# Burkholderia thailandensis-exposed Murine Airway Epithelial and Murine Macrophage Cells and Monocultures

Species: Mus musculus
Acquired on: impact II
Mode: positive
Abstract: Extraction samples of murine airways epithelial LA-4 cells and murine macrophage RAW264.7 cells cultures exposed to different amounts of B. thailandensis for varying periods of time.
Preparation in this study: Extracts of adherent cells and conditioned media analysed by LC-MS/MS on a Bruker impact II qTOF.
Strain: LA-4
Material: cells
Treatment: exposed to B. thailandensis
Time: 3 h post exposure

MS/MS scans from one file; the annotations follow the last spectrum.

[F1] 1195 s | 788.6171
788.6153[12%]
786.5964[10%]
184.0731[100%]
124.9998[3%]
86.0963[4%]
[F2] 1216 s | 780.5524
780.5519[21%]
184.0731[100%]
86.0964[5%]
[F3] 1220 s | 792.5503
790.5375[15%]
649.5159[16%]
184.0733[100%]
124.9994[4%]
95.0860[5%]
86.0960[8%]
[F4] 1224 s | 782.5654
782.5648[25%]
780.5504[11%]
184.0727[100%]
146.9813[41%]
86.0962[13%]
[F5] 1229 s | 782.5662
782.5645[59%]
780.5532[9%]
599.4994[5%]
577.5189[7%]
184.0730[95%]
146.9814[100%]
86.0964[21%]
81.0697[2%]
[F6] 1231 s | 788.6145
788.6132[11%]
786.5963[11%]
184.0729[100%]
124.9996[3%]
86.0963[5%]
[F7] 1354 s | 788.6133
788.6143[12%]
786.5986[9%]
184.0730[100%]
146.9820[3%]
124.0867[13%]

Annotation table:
F1 (788.6171): Likely formula C44H86NO8P ([M+H]+, ion C44H87NO8P+). Likely class: Glycerophospholipids.
F2 (780.5524): Likely formula C44H78NO8P ([M+H]+, ion C44H79NO8P+). Likely class: Glycerophospholipids.
Peak assignments: m/z 86.0964 C5H12N+; m/z 780.5519 C44H79NO8P+ precursor
F3 (792.5503): Formula only (level 4): ion C45H79NO8P+; adduct uncertain.
Peak assignments: m/z 86.0960 C5H12N+; m/z 95.0860 C7H11+; m/z 124.9994 C2H6O4P+
F4 (782.5654): The ion is C42H82NNaO8P+. Likely class: Glycerophospholipids. Estimated probability 0.95.
Peak assignments: m/z 86.0962 C5H12N+; m/z 146.9813 C2H5NaO4P+; m/z 782.5648 C42H82NNaO8P+ precursor
F5 (782.5662): The ion is C42H82NNaO8P+. Likely class: Glycerophospholipids.
Peak assignments: m/z 86.0964 C5H12N+; m/z 146.9814 C2H5NaO4P+; m/z 577.5189 C37H69O4+; m/z 599.4994 C37H68NaO4+; m/z 782.5645 C42H82NNaO8P+ precursor
F6 (788.6145): Likely formula C44H86NO8P ([M+H]+, ion C44H87NO8P+). Likely class: Glycerophospholipids. Estimated probability 0.98.
Peak assignments: m/z 86.0963 C5H12N+; m/z 788.6132 C44H87NO8P+ precursor
F7 (788.6133): Likely formula C44H86NO8P ([M+H]+, ion C44H87NO8P+). Likely class: Glycerophospholipids. Estimated probability 0.93.
